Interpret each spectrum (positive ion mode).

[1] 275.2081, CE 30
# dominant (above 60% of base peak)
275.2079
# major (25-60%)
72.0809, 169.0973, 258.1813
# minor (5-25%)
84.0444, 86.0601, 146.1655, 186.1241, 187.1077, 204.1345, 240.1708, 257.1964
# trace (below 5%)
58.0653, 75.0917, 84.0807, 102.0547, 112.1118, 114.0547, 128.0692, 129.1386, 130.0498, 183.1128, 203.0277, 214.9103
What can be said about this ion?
C12H27N4O3+; most likely C12H26N4O3 as [M+H]+. No structure assigned. Retention 10.1 min.
Peaks:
275.2079 = C12H27N4O3+ precursor
258.1813 = C12H24N3O3+ (NH3 lost)
240.1708 = C12H22N3O2+ (H2O + NH3 lost)
204.1345 = C8H18N3O3+ (C4H9N lost)
187.1077 = C8H15N2O3+ (C4H12N2 lost)
186.1241 = C8H16N3O2+ (C4H11NO lost)
146.1655 = C7H20N3+ (C5H7NO3 lost)
129.1386 = C7H17N2+ (C5H10N2O3 lost)
112.1118 = C7H14N+ (C5H13N3O3 lost)
102.0547 = C4H8NO2+ (C8H19N3O lost)
86.0601 = C4H8NO+ (C8H19N3O2 lost)
84.0807 = C5H10N+ (C7H17N3O3 lost)
84.0444 = C4H6NO+ (C8H21N3O2 lost)
75.0917 = C3H11N2+
72.0809 = C4H10N+
58.0653 = C3H8N+
Chance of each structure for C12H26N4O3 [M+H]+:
16% NCCCCNCCCNC(=O)C(N)CCC(=O)O (in silico)
4% NCCCNCCCCNC(=O)CCC(N)C(=O)O
80% not listed

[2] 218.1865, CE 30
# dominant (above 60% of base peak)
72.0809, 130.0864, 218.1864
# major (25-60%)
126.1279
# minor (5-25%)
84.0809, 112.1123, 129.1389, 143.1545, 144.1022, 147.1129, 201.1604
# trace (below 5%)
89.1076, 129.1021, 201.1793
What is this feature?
C10H24N3O2+; most likely C10H23N3O2 as [M+H]+. No structure assigned. Likely class: Carboximidic acids and derivatives. Retention 10.1 min.
Peaks:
218.1864 = C10H24N3O2+ precursor
201.1604 = C10H21N2O2+ (NH3 lost)
147.1129 = C6H15N2O2+ (C4H9N lost)
144.1022 = C7H14NO2+ (C3H10N2 lost)
143.1545 = C8H19N2+ (C2H5NO2 lost)
130.0864 = C6H12NO2+ (C4H12N2 lost)
129.1389 = C7H17N2+ (C3H7NO2 lost)
126.1279 = C8H16N+ (C2H8N2O2 lost)
112.1123 = C7H14N+ (C3H10N2O2 lost)
89.1076 = C4H13N2+ (C6H11NO2 lost)
84.0809 = C5H10N+ (C5H14N2O2 lost)
72.0809 = C4H10N+ (C6H14N2O2 lost)
Chance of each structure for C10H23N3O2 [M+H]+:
16% NCCCCNCCCCNC(=O)CO (in silico)
84% not listed

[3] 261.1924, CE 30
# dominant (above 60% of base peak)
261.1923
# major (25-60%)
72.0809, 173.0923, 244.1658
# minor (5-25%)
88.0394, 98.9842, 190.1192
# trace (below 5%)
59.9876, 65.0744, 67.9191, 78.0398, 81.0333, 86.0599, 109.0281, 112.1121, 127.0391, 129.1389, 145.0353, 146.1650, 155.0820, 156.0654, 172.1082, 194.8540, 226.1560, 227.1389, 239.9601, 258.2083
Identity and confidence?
C11H25N4O3+; most likely C11H24N4O3 as [M+H]+. No structure assigned. Retention 10.1 min.
Peaks:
261.1923 = C11H25N4O3+ precursor
244.1658 = C11H22N3O3+ (NH3 lost)
190.1192 = C7H16N3O3+ (C4H9N lost)
173.0923 = C7H13N2O3+ (C4H12N2 lost)
172.1082 = C7H14N3O2+ (C4H11NO lost)
146.1650 = C7H20N3+ (C4H5NO3 lost)
129.1389 = C7H17N2+ (C4H8N2O3 lost)
109.0281 = C6H5O2+ (C5H20N4O lost)
88.0394 = C3H6NO2+ (C8H19N3O lost)
86.0599 = C4H8NO+ (C7H17N3O2 lost)
72.0809 = C4H10N+ (C7H15N3O3 lost)
Chance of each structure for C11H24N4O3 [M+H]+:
16% NCCCCNCCCNC(=O)C(N)CC(=O)O (in silico)
84% not listed

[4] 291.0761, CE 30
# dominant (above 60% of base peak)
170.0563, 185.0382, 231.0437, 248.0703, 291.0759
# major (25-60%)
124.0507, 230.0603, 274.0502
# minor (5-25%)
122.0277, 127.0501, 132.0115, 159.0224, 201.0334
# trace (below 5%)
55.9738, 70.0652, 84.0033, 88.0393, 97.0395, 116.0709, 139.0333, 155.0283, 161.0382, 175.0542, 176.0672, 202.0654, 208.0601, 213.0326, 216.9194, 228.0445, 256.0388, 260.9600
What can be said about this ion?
C9H15N4O5S+; most likely C9H14N4O5S as [M+H]+. No structure assigned. Likely class: Carboxylic acids and derivatives. Retention 10.1 min.
Peaks:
291.0759 = C9H15N4O5S+ precursor
274.0502 = C9H12N3O5S+ (NH3 lost)
256.0388 = C9H10N3O4S+ (H2O + NH3 lost)
248.0703 = C8H14N3O4S+ (HNCO lost)
231.0437 = C8H11N2O4S+ (CH4N2O lost)
230.0603 = C8H12N3O3S+ (CH3NO2 lost)
228.0445 = C8H10N3O3S+ (CH5NO2 lost)
202.0654 = C7H12N3O2S+ (C2H3NO3 lost)
201.0334 = C7H9N2O3S+ (C2H6N2O2 lost)
185.0382 = C7H9N2O2S+ (C2H6N2O3 lost)
170.0563 = C6H8N3O3+ (C3H7NO2S lost)
161.0382 = C5H9N2O2S+ (C4H6N2O3 lost)
159.0224 = C5H7N2O2S+ (C4H8N2O3 lost)
132.0115 = C4H6NO2S+ (C5H9N3O3 lost)
127.0501 = C5H7N2O2+ (C4H8N2O3S lost)
124.0507 = C5H6N3O+ (C4H9NO4S lost)
122.0277 = C3H8NO2S+ (C6H7N3O3 lost)
116.0709 = C5H10NO2+ (C4H5N3O3S lost)
88.0393 = C3H6NO2+
70.0652 = C4H8N+

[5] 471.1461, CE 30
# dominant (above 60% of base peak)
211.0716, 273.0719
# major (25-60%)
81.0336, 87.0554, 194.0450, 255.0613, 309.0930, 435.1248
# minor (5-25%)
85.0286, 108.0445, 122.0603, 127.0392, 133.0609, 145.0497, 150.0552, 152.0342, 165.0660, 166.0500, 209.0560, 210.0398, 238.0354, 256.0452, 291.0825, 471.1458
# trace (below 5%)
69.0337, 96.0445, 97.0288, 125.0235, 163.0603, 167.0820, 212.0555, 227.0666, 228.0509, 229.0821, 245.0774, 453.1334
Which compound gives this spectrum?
C16H27N2O14+; most likely C16H26N2O14 as [M+H]+. No structure assigned. Retention 10.0 min.
Peaks:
471.1458 = C16H27N2O14+ precursor
435.1248 = C16H23N2O12+ (2 H2O lost)
309.0930 = C10H17N2O9+ (C6H10O5 lost)
291.0825 = C10H15N2O8+ (C6H12O6 lost)
273.0719 = C10H13N2O7+ (C6H14O7 lost)
256.0452 = C10H10NO7+
255.0613 = C10H11N2O6+
238.0354 = C10H8NO6+
211.0716 = C9H11N2O4+
210.0398 = C9H8NO5+
209.0560 = C9H9N2O4+
194.0450 = C9H8NO4+
167.0820 = C8H11N2O2+
166.0500 = C8H8NO3+
165.0660 = C8H9N2O2+
152.0342 = C7H6NO3+
150.0552 = C8H8NO2+
145.0497 = C6H9O4+
133.0609 = C4H9N2O3+
127.0392 = C6H7O3+
122.0603 = C7H8NO+
108.0445 = C6H6NO+
96.0445 = C5H6NO+
87.0554 = C3H7N2O+
85.0286 = C4H5O2+
81.0336 = C5H5O+

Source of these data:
Organism or sample type: Arabidopsis thaliana
Acquired on: Thermo Q Exactive HF hybrid Orbitrap
Method: HILIC amide, positive mode
Material: plant tissue
Data set: Arabidopsis Nit1 knockout metabolomics
